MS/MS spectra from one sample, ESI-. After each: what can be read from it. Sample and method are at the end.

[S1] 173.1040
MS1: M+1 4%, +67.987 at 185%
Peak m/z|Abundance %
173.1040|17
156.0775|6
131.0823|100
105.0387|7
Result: The ion is C6H13N4O2-. tR 36 s. CE 30.
Peaks: 173.1040 C6H13N4O2- (precursor); 156.0775 C6H10N3O2- (NH3 lost); 131.0823 C5H11N2O2- (CH2N2 lost)

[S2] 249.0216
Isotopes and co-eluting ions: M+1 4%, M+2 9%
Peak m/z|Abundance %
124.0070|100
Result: The ion is C4H13N2O6S2-. This ion alone may not settle the call. tR 37 s. CE 30.
Peaks: 124.0070 C2H6NO3S-

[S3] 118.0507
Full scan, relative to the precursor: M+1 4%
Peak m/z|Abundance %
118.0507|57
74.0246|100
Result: Best structure, with high confidence: threonine, CC(O)C(N)C(=O)O (C4H9NO3, [M-H]-). tR 37 s. CE 30.
Peaks: 118.0507 C4H8NO3- (precursor); 74.0246 C2H4NO2- glycinate
Ranked candidates for C4H9NO3 [M-H]-: 0.91 threonine, CC(O)C(N)C(=O)O; 0.09 other

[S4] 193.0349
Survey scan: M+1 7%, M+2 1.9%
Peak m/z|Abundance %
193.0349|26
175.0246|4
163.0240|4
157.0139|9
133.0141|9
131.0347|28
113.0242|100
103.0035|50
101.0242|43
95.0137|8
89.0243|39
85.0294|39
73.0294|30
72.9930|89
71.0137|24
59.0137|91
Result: The ion is C6H9O7-. Likely class: Organooxygen compounds. tR 38 s. CE 30.
Peaks: 193.0349 C6H9O7- (precursor); 163.0240 C5H7O6- (CH2O lost); 157.0139 C6H5O5- (2 H2O lost); 133.0141 C4H5O5- (C2H4O2 lost); 131.0347 C5H7O4- (CH2O3 lost); 113.0242 C5H5O3- (CH4O4 lost); 103.0035 C3H3O4- (C3H6O3 lost); 101.0242 C4H5O3- (C2H4O4 lost); 95.0137 C5H3O2- (CH6O5 lost); 89.0243 C3H5O3-; 85.0294 C4H5O2-; 73.0294 C3H5O2-; 72.9930 C2HO3-; 71.0137 C3H3O2-; 59.0137 C2H3O2-

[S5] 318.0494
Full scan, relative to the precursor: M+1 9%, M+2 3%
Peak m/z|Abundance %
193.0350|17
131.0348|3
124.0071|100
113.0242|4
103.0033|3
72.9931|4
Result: Tentative composition C8H16NO10S-. tR 38 s. CE 30.
Peaks: 193.0350 C6H9O7-; 124.0071 C2H6NO3S-

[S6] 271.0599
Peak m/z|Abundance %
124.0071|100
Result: The ion is C7H15N2O7S-. This ion alone may not settle the call. tR 38 s. CE 30.
Peaks: 124.0071 C2H6NO3S-

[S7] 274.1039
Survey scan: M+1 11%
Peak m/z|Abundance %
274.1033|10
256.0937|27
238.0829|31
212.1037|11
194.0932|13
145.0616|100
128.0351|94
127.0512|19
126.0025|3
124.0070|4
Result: The ion is C10H16N3O6-. tR 39 s. CE 30.
Peaks: 274.1033 C10H16N3O6- (precursor); 256.0937 C10H14N3O5- (H2O lost); 238.0829 C10H12N3O4- (2 H2O lost); 212.1037 C9H14N3O3- (CH2O3 lost); 194.0932 C9H12N3O2- (CH4O4 lost); 145.0616 C5H9N2O3-; 128.0351 C5H6NO3-; 127.0512 C5H7N2O2-

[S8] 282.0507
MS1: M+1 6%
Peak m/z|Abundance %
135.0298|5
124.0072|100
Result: No confident match or formula. tR 40 s. CE 30.

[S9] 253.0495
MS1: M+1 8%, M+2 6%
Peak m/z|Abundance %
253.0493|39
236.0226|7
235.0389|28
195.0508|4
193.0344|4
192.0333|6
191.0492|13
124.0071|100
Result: Likely formula C7H14N2O6S ([M-H]-, ion C7H13N2O6S-). Likely class: Carboxylic acids and derivatives. tR 40 s. CE 30.
Peaks: 253.0493 C7H13N2O6S- (precursor); 236.0226 C7H10NO6S- (NH3 lost); 235.0389 C7H11N2O5S- (H2O lost); 192.0333 C6H10NO4S- (CH3NO2 lost); 191.0492 C6H11N2O3S- (CH2O3 lost); 124.0071 C2H6NO3S-
Ranked candidates for C7H14N2O6S [M-H]-: 0.47 Glutaurine, NC(CCC(=O)NCCS(=O)(=O)O)C(=O)O; 0.53 other

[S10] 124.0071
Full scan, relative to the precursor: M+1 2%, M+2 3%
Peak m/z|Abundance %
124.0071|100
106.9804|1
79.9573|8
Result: Best structure, with high confidence: Taurine, NCCS(=O)(=O)O (C2H7NO3S, [M-H]-). Likely class: Organic sulfonic acids and derivatives. tR 40 s. CE 30.
Peaks: 124.0071 C2H6NO3S- (precursor); 106.9804 C2H3O3S- (NH3 lost)
Ranked candidates for C2H7NO3S [M-H]-: 0.97 Taurine, NCCS(=O)(=O)O; 0.03 other

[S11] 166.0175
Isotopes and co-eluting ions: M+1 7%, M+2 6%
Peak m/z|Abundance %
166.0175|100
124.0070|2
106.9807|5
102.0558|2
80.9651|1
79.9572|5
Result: The ion is C4H8NO4S-. tR 41 s. CE 30.
Peaks: 166.0175 C4H8NO4S- (precursor); 124.0070 C2H6NO3S- (C2H2O lost); 106.9807 C2H3O3S- (C2H5NO lost); 102.0558 C4H8NO2- (O2S lost); 80.9651 HO3S- (C4H7NO lost)

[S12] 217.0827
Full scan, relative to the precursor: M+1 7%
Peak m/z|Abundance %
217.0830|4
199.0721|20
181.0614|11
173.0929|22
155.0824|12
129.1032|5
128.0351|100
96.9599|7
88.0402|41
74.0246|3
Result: The ion is C8H13N2O5-. tR 42 s. CE 30.
Peaks: 217.0830 C8H13N2O5- (precursor); 199.0721 C8H11N2O4- (H2O lost); 181.0614 C8H9N2O3- (2 H2O lost); 173.0929 C7H13N2O3- (CO2 lost); 155.0824 C7H11N2O2- (CH2O3 lost); 129.1032 C6H13N2O- (C2O4 lost); 128.0351 C5H6NO3- (C3H7NO2 lost); 88.0402 C3H6NO2-

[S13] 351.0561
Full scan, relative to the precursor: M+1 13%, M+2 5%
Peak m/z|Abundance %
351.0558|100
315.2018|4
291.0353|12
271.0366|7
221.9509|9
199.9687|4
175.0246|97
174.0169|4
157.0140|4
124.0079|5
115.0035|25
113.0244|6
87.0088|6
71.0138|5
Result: The ion is C12H15O12-. tR 42 s. CE 30.
Peaks: 351.0558 C12H15O12- (precursor); 291.0353 C10H11O10- (C2H4O2 lost); 175.0246 C6H7O6-; 157.0140 C6H5O5-; 115.0035 C4H3O4-; 113.0244 C5H5O3-; 87.0088 C3H3O3-; 71.0138 C3H3O2-

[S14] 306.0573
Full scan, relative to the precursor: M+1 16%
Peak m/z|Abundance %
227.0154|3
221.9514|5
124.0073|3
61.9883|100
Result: Formula only (level 4): ion C9H12N3O9-; adduct uncertain. tR 43 s. CE 30.

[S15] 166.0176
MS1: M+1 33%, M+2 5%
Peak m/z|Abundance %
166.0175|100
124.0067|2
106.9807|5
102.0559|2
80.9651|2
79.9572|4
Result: Unknown. tR 46 s. CE 30.

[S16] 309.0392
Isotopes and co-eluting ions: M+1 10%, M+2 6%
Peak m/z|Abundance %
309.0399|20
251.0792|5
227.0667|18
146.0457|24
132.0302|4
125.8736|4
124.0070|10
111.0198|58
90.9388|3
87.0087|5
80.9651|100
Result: Likely formula C9H14N2O8S ([M-H]-, ion C9H13N2O8S-). tR 50 s. CE 30.
Peaks: 309.0399 C9H13N2O8S- (precursor); 227.0667 C9H11N2O5- (H2O3S lost); 146.0457 C5H8NO4-; 132.0302 C4H6NO4-; 124.0070 C2H6NO3S-; 111.0198 C4H3N2O2-; 87.0087 C3H3O3-; 80.9651 HO3S-

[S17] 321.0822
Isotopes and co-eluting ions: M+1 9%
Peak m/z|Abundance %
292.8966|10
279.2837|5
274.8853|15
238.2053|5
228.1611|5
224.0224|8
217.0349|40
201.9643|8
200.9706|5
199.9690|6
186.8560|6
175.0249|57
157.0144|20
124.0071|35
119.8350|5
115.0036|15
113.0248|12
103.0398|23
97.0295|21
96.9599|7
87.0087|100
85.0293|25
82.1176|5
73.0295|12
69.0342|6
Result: The ion is C12H17O10-. tR 52 s. CE 30.
Peaks: 217.0349 C8H9O7-; 175.0249 C6H7O6-; 157.0144 C6H5O5-; 115.0036 C4H3O4-; 113.0248 C5H5O3-; 103.0398 C4H7O3-; 97.0295 C5H5O2-; 87.0087 C3H3O3-; 85.0293 C4H5O2-; 73.0295 C3H5O2-; 69.0342 C4H5O-

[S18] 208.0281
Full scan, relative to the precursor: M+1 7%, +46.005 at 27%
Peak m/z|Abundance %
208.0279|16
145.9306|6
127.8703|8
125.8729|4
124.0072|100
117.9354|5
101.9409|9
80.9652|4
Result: Likely formula C6H11NO5S ([M-H]-, ion C6H10NO5S-). tR 53 s. CE 30.
Peaks: 208.0279 C6H10NO5S- (precursor); 124.0072 C2H6NO3S- (C4H4O2 lost); 80.9652 HO3S-

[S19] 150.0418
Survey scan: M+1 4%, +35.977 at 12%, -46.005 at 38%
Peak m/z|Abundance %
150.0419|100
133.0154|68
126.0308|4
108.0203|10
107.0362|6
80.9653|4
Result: The ion is C5H4N5O-. tR 55 s. CE 30.
Peaks: 150.0419 C5H4N5O- (precursor); 108.0203 C4H2N3O- (CH2N2 lost); 107.0362 C4H3N4- (HNCO lost)

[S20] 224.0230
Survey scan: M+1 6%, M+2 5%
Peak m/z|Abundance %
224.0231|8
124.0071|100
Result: Likely formula C6H11NO6S ([M-H]-, ion C6H10NO6S-). tR 56 s. CE 30.
Peaks: 224.0231 C6H10NO6S- (precursor); 124.0071 C2H6NO3S-
Ranked candidates for C6H11NO6S [M-H]-: 0.07 succinoyltaurine, O=C(O)CCC(=O)NCCS(=O)(=O)O; 0.07 O=CC(O)CC(=O)NCCS(=O)(=O)O (in silico); 0.86 other

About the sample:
Organism or sample type: Mus musculus
Acquired on: Thermo Orbitrap Exploris 120
Sample metadata: time: 8 weeks; dose: 0 mg/kg; extract: 80% methanol-water; material: ileal contents; strain: C57BL/6J; treatment: saline control (gavage)
Project: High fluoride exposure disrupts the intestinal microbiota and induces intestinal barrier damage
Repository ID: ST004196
